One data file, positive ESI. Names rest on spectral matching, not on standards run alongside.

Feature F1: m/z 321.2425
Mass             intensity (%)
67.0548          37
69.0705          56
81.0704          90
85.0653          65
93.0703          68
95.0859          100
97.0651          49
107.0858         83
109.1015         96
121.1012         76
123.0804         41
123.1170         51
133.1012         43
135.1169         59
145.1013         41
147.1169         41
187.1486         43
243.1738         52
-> Formula C20H32O3, ion [M+H]+. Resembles 5-(1,2,4a,5-tetramethyl-7-oxo-3,4,8,8a-tetrahydro-2H-naphthalen-1-yl)-3-methylpentanoic acid (CC1=CC(=O)CC2C1(C)CCC(C)C2(C)CCC(C)CC(=O)O) but not peak for peak; possibly an isomer. The isomer Grindelic acid (CC1=CCC2C(C)(C)CCCC2(C)C12CCC(C)(CC(=O)O)O2) fits about as well. Class: Lipids and lipid-like molecules > Prenol lipids. Retention time: 267 s.
Peak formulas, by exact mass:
- 67.0548 C5H7+
- 69.0705 C5H9+
- 81.0704 C6H9+
- 85.0653 C5H9O+
- 93.0703 C7H9+
- 95.0859 C7H11+
- 97.0651 C6H9O+
- 107.0858 C8H11+
- 109.1015 C8H13+
- 123.0804 C8H11O+ (loss of C12H22O2)
- 145.1013 C11H13+ (loss of C9H20O3)
- 147.1169 C11H15+ (loss of C9H18O3)
- 187.1486 C14H19+ (loss of C6H14O3)
- 243.1738 C17H23O+ (loss of C3H10O2)

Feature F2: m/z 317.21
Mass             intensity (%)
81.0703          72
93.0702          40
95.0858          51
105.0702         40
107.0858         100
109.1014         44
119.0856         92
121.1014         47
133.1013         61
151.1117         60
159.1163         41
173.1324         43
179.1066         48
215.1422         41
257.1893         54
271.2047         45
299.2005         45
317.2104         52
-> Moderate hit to 7-ethenyl-1,4a,7-trimethyl-6-oxo-2,3,4,8,8a,9,10,10a-octahydrophenanthrene-1-carboxylic acid, C=CC1(C)CC2CCC3C(C)(C(=O)O)CCCC3(C)C2=CC1=O; C20H28O3 as [M+H]+. The formula is firmer than the structure. Ambiguous: 3,8,12,16-tetramethyl-7,18-dioxatricyclo[13.3.0.06,8]octadeca-2,11,15-trien-17-one (CC1=CCCC2(C)OC2CCC(C)=CC2OC(=O)C(C)=C2CC1) fits too. (Lipids and lipid-like molecules / Prenol lipids). Retention time: 269 s.
Peak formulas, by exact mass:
- 81.0703 C6H9+
- 93.0702 C7H9+
- 95.0858 C7H11+
- 105.0702 C8H9+
- 107.0858 C8H11+
- 109.1014 C8H13+
- 119.0856 C9H11+ (loss of C11H18O3)
- 159.1163 C12H15+ (loss of C8H14O3)
- 173.1324 C13H17+ (loss of C7H12O3)
- 317.2104 C20H29O3+ precursor

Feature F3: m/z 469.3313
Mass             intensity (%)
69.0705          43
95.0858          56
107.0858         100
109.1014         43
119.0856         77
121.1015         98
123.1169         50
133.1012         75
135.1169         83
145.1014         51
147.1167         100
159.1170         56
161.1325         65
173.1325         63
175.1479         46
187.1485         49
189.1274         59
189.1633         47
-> [M+H]+ of C30H44O4; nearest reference CC1(C(=O)O)CCC2(C)CCC3(C)C(=C2C1)CC(=O)C1C2(C)CCC(=O)C(C)(C)C2CCC13C, or a close isomer. Retention time: 272 s.
Peak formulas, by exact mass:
- 69.0705 C5H9+
- 95.0858 C7H11+
- 107.0858 C8H11+
- 109.1014 C8H13+
- 119.0856 C9H11+
- 145.1014 C11H13+
- 147.1167 C11H15+
- 159.1170 C12H15+
- 161.1325 C12H17+
- 173.1325 C13H17+
- 175.1479 C13H19+
- 187.1485 C14H19+
- 189.1633 C14H21+

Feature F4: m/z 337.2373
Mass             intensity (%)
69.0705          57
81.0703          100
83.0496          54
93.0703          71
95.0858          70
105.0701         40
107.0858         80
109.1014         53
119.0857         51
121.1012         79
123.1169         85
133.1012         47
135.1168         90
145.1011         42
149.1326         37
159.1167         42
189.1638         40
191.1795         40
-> C20H34O5, [M+H-H2O]+: CC1CCC2(CO)C(C(=O)O)=CCCC2C1(C)CCC(CO)CCO or an isomer (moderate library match). (Lipids and lipid-like molecules > Prenol lipids). Retention time: 287 s.
Peak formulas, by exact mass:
- 69.0705 C5H9+
- 81.0703 C6H9+
- 83.0496 C5H7O+
- 93.0703 C7H9+
- 95.0858 C7H11+
- 105.0701 C8H9+
- 107.0858 C8H11+
- 109.1014 C8H13+
- 119.0857 C9H11+
- 145.1011 C11H13+ (loss of C9H20O4)
- 149.1326 C11H17+ (loss of C9H16O4)
- 159.1167 C12H15+ (loss of C8H18O4)

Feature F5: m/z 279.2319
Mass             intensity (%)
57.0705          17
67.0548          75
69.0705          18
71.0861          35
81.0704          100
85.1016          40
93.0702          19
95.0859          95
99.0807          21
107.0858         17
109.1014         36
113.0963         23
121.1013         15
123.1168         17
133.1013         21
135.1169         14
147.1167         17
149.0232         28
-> Lipid FA 18:2;O (C18H32O3, [M+H-H2O]+), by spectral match. Only the carbons, unsaturation and extra oxygens of the chain are known. Class: fatty acid. Retention time: 291 s.
Peak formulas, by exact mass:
- 57.0705 C4H9+
- 67.0548 C5H7+
- 69.0705 C5H9+
- 71.0861 C5H11+
- 81.0704 C6H9+ (loss of C12H22O2)
- 85.1016 C6H13+ (loss of C12H18O2)
- 93.0702 C7H9+ (loss of C11H22O2)
- 95.0859 C7H11+ (loss of C11H20O2)
- 99.0807 C6H11O+ (loss of C12H20O)
- 107.0858 C8H11+ (loss of C10H20O2)
- 109.1014 C8H13+ (loss of C10H18O2)
- 113.0963 C7H13O+ (loss of C11H18O)
- 147.1167 C11H15+ (loss of C7H16O2)

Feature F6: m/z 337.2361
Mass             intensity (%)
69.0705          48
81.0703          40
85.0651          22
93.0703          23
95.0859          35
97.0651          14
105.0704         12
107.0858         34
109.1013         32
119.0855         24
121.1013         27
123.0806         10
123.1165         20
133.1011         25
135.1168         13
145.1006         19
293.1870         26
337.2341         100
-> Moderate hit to 14-hydroxy-14-(hydroxymethyl)-5,9-dimethyltetracyclo[11.2.1.0,.0,]hexadecane-5-carboxylic acid, CC1(C(=O)O)CCCC2(C)C3CCC4CC3(CCC12)CC4(O)CO; C20H32O4 as [M+H]+. The formula is firmer than the structure. Class: Prenol lipids. Retention time: 294 s.
Peak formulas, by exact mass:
- 69.0705 C5H9+
- 81.0703 C6H9+
- 93.0703 C7H9+
- 95.0859 C7H11+
- 97.0651 C6H9O+
- 105.0704 C8H9+
- 107.0858 C8H11+
- 109.1013 C8H13+
- 119.0855 C9H11+
- 123.0806 C8H11O+
- 145.1006 C11H13+ (loss of C9H20O4)
- 337.2341 C20H33O4+ precursor

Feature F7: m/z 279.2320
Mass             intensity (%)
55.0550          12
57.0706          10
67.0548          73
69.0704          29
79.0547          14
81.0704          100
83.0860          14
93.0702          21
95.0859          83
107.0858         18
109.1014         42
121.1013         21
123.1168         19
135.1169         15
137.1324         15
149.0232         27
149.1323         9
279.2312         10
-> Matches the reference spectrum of FA 18:2;O: C18H32O3, ion [M+H-H2O]+. The places of the oxygens and of any double bond are not determined. (fatty acid). Retention time: 297 s.
Peak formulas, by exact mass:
- 55.0550 C4H7+
- 57.0706 C4H9+
- 67.0548 C5H7+
- 69.0704 C5H9+
- 79.0547 C6H7+
- 81.0704 C6H9+ (loss of C12H22O2)
- 83.0860 C6H11+ (loss of C12H20O2)
- 93.0702 C7H9+ (loss of C11H22O2)
- 95.0859 C7H11+ (loss of C11H20O2)
- 107.0858 C8H11+ (loss of C10H20O2)
- 109.1014 C8H13+ (loss of C10H18O2)
- 137.1324 C10H17+ (loss of C8H14O2)
- 149.1323 C11H17+ (loss of C7H14O2)
- 279.2312 C18H31O2+ precursor

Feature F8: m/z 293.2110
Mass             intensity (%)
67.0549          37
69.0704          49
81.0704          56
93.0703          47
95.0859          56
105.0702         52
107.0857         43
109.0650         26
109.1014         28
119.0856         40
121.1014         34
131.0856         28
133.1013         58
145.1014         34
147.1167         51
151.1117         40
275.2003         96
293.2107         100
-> C18H32O5, seen as [M+H-2H2O]+: FA 18:2;O3. Only the carbons, unsaturation and extra oxygens of the chain are known. Compound class: fatty acid. Retention time: 307 s.
Peak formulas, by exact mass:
- 67.0549 C5H7+
- 69.0704 C5H9+
- 81.0704 C6H9+
- 93.0703 C7H9+
- 95.0859 C7H11+ (loss of C11H18O3)
- 105.0702 C8H9+ (loss of C10H20O3)
- 107.0857 C8H11+ (loss of C10H18O3)
- 109.0650 C7H9O+ (loss of C11H20O2)
- 109.1014 C8H13+ (loss of C10H16O3)
- 119.0856 C9H11+ (loss of C9H18O3)
- 131.0856 C10H11+ (loss of C8H18O3)
- 145.1014 C11H13+ (loss of C7H16O3)
- 147.1167 C11H15+ (loss of C7H14O3)
- 151.1117 C10H15O+ (loss of C8H14O2)
- 275.2003 C18H27O2+ (loss of H2O)
- 293.2107 C18H29O3+ precursor

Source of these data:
Organism: Euphorbiaceae
Mass spectrometer: Q-Exactive Plus
Preparation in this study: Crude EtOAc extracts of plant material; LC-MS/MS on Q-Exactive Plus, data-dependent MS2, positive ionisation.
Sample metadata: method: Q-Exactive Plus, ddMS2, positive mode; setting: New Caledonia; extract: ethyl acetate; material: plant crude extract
Dataset: New Caledonian Euphorbiaceae part2
